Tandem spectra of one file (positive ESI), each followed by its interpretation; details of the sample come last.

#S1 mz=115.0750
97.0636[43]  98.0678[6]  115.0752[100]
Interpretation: C6H11O2+; most likely C6H10O2 as [M+H]+. No structure assigned. tR 0.8 min.
Peak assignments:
- 97.0636: C6H9O+ (loss of H2O)
- 115.0752: precursor
Ranked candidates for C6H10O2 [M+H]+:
- 18% Hexane-2,5-dione, CC(=O)CCC(C)=O
- 4% 5-Hexanolide, CC1CCCC(=O)O1
- 3% Gamma-Caprolactone, CCC1CCC(=O)O1
- 75% none of these

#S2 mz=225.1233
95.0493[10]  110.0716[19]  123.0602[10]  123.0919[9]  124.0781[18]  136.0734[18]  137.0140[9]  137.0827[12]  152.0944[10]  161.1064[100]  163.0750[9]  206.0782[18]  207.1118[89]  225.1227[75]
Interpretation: C11H17N2O3+; most likely C11H16N2O3 as [M+H]+. No structure assigned. tR 0.9 min.
Peak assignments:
- 95.0493: C6H7O+
- 123.0919: C7H11N2+
- 137.0827: C8H11NO+•
- 152.0944: C8H12N2O+•
- 161.1064: C10H13N2+ (loss of CH2O2 + H2O)
- 163.0750: C10H11O2+ (loss of CH6N2O)
- 207.1118: C11H15N2O2+ (loss of H2O)
- 225.1227: precursor

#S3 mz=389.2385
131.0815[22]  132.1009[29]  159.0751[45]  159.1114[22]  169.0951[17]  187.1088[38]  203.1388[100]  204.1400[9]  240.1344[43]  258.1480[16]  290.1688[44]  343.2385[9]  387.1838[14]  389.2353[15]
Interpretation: C17H33N4O6+; most likely C17H32N4O6 as [M+H]+. No structure assigned. Likely class: Polypeptides. tR 2.0 min.
Peak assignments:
- 131.0815: C5H11N2O2+
- 132.1009: C6H14NO2+
- 159.0751: C6H11N2O3+
- 159.1114: C7H15N2O2+
- 187.1088: C11H13N3+•
- 203.1388: C9H19N2O3+
- 258.1480: C16H20NO2+
- 290.1688: C12H24N3O5+ (loss of C5H9NO)
- 389.2353: precursor
Ranked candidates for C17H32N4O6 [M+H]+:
- 6% CC(C)CC(NC(=O)C(C)NC(=O)C(CO)NC(=O)C(N)C(C)C)C(=O)O (in silico)
- 4% CCC(C)C(NC(=O)C(C)NC(=O)C(CO)NC(=O)C(N)C(C)C)C(=O)O (in silico)
- 90% none of these

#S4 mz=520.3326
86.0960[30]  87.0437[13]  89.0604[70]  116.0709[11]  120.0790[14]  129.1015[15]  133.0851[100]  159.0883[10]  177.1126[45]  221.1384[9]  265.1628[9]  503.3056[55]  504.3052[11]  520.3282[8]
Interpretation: The ion is C22H50NO12+. Likely class: Organooxygen compounds. tR 2.5 min.
Peak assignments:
- 87.0437: C4H7O2+
- 133.0851: C6H13O3+
- 221.1384: C10H21O5+
- 265.1628: C12H25O6+
- 503.3056: C22H47O12+ (loss of NH3)
- 520.3282: precursor

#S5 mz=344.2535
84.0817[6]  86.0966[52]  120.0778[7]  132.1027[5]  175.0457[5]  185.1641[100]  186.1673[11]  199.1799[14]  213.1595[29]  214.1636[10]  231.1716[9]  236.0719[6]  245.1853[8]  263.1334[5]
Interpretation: C17H34N3O4+; most likely C17H33N3O4 as [M+H]+. No structure assigned. Likely class: Polypeptides. tR 2.6 min.
Peak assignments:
- 86.0966: C5H12N+
- 185.1641: C10H21N2O+
- 199.1799: C11H23N2O+
- 213.1595: C11H21N2O2+
- 245.1853: C12H25N2O3+ (loss of C5H9NO)

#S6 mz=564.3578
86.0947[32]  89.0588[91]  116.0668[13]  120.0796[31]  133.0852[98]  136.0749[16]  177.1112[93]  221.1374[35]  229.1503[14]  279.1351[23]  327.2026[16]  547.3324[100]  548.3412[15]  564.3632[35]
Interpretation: The ion is C24H54NO13+. Likely class: Organooxygen compounds. tR 2.6 min.
Peak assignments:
- 89.0588: C4H9O2+
- 133.0852: C6H13O3+
- 177.1112: C8H17O4+
- 221.1374: C10H21O5+
- 547.3324: C24H51O13+ (loss of NH3)
- 564.3632: precursor

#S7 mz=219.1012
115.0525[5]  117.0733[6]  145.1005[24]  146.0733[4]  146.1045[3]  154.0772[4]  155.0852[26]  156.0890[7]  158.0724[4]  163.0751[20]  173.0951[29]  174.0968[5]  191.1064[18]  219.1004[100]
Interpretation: C13H15O3+; most likely C13H14O3 as [M+H]+. No structure assigned. tR 2.9 min.
Peak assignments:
- 145.1005: C11H13+ (loss of C2H2O3)
- 154.0772: C12H10+•
- 155.0852: C12H11+ (loss of CH2O2 + H2O)
- 158.0724: C11H10O+•
- 163.0751: C10H11O2+ (loss of C3H4O)
- 173.0951: C12H13O+ (loss of CH2O2)
- 191.1064: C12H15O2+ (loss of CO)
- 219.1004: precursor
Ranked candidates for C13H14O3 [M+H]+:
- 12% 2-(2-methyl-3-oxo-1,2-dihydroinden-5-yl)propanoic acid, CC1Cc2ccc(C(C)C(=O)O)cc2C1=O
- 88% none of these

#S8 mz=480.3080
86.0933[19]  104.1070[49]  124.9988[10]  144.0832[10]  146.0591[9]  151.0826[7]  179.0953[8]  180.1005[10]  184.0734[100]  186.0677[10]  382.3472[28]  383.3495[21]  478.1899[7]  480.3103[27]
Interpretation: [M+H]+ of LPC 15:1, C23H46NO7P (rule-based lipid annotation). tR 3.0 min.
Peak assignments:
- 104.1070: C5H14NO+
- 124.9988: C2H6O4P+
- 146.0591: C9H8NO+
- 180.1005: C10H14NO2+
- 184.0734: C5H15NO4P+
- 480.3103: precursor

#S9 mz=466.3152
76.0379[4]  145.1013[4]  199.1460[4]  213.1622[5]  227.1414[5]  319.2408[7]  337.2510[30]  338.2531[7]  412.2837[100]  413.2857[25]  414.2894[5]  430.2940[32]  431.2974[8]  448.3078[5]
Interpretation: Level 2: glycocholic acid | C26H43NO6 | [M+H]+ | CC(CCC(=O)NCC(=O)O)C1CCC2C3C(O)CC4CC(O)CCC4(C)C3CC(O)C12C. Compound class: Lipids and lipid-like molecules / Steroids and steroid derivatives. tR 3.1 min.
Peak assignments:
- 213.1622: C16H21+
- 227.1414: C16H19O+
- 319.2408: C24H31+
- 337.2510: C24H33O+
- 412.2837: C26H38NO3+ (loss of 3 H2O)
- 430.2940: C26H40NO4+ (loss of 2 H2O)

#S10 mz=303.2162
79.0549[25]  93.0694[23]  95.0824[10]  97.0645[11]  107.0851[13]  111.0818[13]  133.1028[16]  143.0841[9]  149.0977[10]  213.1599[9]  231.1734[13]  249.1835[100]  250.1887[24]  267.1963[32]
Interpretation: The ion is C16H31O5+. tR 3.2 min.
Peak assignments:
- 93.0694: C7H9+
- 97.0645: C6H9O+
- 107.0851: C8H11+
- 143.0841: C11H11+
- 231.1734: C16H23O+ (loss of H8O4)
- 249.1835: C16H25O2+ (loss of 3 H2O)

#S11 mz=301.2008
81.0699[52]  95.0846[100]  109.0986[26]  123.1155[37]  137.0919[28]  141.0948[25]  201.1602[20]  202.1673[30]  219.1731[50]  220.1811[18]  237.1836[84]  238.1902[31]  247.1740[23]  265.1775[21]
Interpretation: The ion is C16H29O5+. tR 3.2 min.
Peak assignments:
- 81.0699: C6H9+
- 95.0846: C7H11+
- 123.1155: C9H15+
- 219.1731: C15H23O+ (loss of CH6O4)
- 220.1811: C15H24O+•
- 237.1836: C15H25O2+ (loss of CH2O2 + H2O)

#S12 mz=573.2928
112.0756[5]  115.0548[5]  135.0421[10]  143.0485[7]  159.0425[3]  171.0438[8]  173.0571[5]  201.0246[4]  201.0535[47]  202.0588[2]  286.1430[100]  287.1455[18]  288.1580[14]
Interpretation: The ion is C34H41N2O6+. Likely class: Benzodioxoles. tR 3.8 min.
Peak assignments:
- 112.0756: C6H10NO+
- 143.0485: C10H7O+
- 171.0438: C11H7O2+
- 201.0535: C12H9O3+
- 286.1430: C17H20NO3+
- 288.1580: C17H22NO3+

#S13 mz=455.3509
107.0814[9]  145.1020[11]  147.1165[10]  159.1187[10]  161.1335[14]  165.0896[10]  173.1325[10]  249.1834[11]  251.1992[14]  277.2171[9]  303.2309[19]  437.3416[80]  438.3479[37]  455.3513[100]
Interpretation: The ion is C30H47O3+. tR 4.1 min.
Peak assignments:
- 147.1165: C11H15+
- 165.0896: C10H13O2+
- 173.1325: C13H17+
- 249.1834: C16H25O2+
- 251.1992: C16H27O2+
- 303.2309: C20H31O2+
- 437.3416: C30H45O2+ (loss of H2O)
- 455.3513: precursor

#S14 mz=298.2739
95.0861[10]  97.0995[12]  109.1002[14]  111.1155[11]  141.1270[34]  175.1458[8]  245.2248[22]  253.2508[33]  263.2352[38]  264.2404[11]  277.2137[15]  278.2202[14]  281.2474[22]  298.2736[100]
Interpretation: The ion is C18H36NO2+. tR 5.0 min.
Peak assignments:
- 95.0861: C7H11+
- 109.1002: C8H13+
- 111.1155: C8H15+
- 141.1270: C9H17O+
- 245.2248: C18H29+ (loss of 2 H2O + NH3)
- 253.2508: C17H33O+ (loss of CH3NO)
- 263.2352: C18H31O+ (loss of H2O + NH3)
- 281.2474: C18H33O2+ (loss of NH3)
- 298.2736: precursor

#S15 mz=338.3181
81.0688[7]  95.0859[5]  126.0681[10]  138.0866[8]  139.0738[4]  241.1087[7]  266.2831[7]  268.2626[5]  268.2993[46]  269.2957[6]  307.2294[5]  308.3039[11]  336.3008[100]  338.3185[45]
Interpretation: No confident match or formula. tR 5.6 min.

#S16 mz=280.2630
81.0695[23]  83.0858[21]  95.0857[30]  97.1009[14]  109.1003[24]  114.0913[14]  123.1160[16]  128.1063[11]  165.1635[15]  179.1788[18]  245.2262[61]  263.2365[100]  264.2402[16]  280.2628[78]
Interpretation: The ion is C18H34NO+. tR 5.8 min.
Peak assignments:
- 81.0695: C6H9+
- 83.0858: C6H11+
- 95.0857: C7H11+
- 97.1009: C7H13+
- 109.1003: C8H13+
- 114.0913: C6H12NO+
- 123.1160: C9H15+
- 128.1063: C7H14NO+
- 165.1635: C12H21+
- 179.1788: C13H23+
- 245.2262: C18H29+ (loss of H2O + NH3)
- 263.2365: C18H31O+ (loss of NH3)
- 280.2628: precursor

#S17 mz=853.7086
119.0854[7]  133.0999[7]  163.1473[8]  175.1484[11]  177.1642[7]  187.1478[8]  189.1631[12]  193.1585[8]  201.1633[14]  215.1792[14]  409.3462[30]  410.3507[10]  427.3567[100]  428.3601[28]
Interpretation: The ion is C58H93O4+. tR 6.6 min.
Peak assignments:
- 119.0854: C9H11+
- 133.0999: C10H13+
- 163.1473: C12H19+
- 175.1484: C13H19+
- 187.1478: C14H19+
- 189.1631: C14H21+
- 193.1585: C13H21O+
- 201.1633: C15H21+
- 215.1792: C16H23+
- 409.3462: C29H45O+
- 427.3567: C29H47O2+

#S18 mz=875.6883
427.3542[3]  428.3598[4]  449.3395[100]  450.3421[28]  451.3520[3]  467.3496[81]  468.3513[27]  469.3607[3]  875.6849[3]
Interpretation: The ion is C58H92NaO4+. This ion alone may not settle the call. tR 6.6 min.
Peak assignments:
- 449.3395: C31H45O2+
- 875.6849: precursor

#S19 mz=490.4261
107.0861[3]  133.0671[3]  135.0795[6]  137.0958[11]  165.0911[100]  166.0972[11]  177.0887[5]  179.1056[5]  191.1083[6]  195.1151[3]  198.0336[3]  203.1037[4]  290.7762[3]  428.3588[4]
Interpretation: The ion is C31H56NO3+. Likely class: Prenol lipids. tR 7.2 min.
Peak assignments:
- 135.0795: C9H11O+
- 137.0958: C9H13O+
- 165.0911: C10H13O2+
- 179.1056: C11H15O2+
Ranked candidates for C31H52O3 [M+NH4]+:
- 36% alpha-TOCHOPHERYL ACETATE, CC(=O)Oc1c(C)c(C)c2c(c1C)CCC(C)(CCCC(C)CCCC(C)CCCC(C)C)O2
- 64% none of these

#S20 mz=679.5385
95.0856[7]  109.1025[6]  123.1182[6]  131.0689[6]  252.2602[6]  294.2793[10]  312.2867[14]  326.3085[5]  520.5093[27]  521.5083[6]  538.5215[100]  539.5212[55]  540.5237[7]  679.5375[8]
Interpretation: C36H76N2O7P+; most likely C36H75N2O7P as [M+H]+. No structure assigned. Likely class: Organic phosphoric acids and derivatives. tR 7.8 min.
Peak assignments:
- 95.0856: C7H11+
- 131.0689: C6H11O3+
- 294.2793: C19H36NO+
- 679.5375: precursor

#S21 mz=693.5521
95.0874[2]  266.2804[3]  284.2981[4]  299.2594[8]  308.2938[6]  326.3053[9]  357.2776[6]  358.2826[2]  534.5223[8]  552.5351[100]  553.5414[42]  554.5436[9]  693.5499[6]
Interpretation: Lipid PE-Cer 35:0;O3 (C37H77N2O7P, [M+H]+); chains and positions are not fixed. tR 8.4 min.
Peak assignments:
- 308.2938: C20H38NO+
- 326.3053: C20H40NO2+
- 357.2776: C24H37O2+
- 534.5223: C35H68NO2+
- 552.5351: C35H70NO3+
- 693.5499: precursor

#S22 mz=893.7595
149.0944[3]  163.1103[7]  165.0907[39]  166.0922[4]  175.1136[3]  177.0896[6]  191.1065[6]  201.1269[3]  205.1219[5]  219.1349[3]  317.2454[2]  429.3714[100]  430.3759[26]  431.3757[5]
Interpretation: The ion is C58H101O6+. tR 8.6 min.
Peak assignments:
- 163.1103: C11H15O+
- 165.0907: C10H13O2+
- 177.0896: C11H13O2+
- 191.1065: C12H15O2+
- 205.1219: C13H17O2+
- 429.3714: C29H49O2+

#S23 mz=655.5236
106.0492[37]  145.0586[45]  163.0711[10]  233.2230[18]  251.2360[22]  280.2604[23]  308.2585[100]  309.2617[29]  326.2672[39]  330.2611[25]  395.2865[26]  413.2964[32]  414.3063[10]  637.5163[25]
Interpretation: C37H71N2O7+; most likely C37H70N2O7 as [M+H]+. No structure assigned. Likely class: Carboxylic acids and derivatives. tR 9.0 min.
Peak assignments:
- 106.0492: C3H8NO3+
- 163.0711: C5H11N2O4+
- 251.2360: C17H31O+
- 308.2585: C19H34NO2+
- 326.2672: C19H36NO3+
Ranked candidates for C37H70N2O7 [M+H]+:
- 49% CC(C)CCCCCCCCCCCC(=O)OC(CCCCCCCCCCCC(C)C)CC(=O)NCC(=O)NC(CO)C(=O)O
- 5% NAGlySer 15:0/17:0, CCCCCCCCCCCCCCC(=O)OC(CCCCCCCC)CCCCCCCC(=O)NCC(=O)NC(CO)C(=O)O
- 46% none of these

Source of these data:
Species: Homo sapiens
Acquired on: maXis
This injection: clinical group: healthy; method: reverse phase C18, ESI positive, maXis II; material: feces; extract: methanol-water (1:1)
Project: twin study
Keywords: fecal, NAFLD, twins
Repository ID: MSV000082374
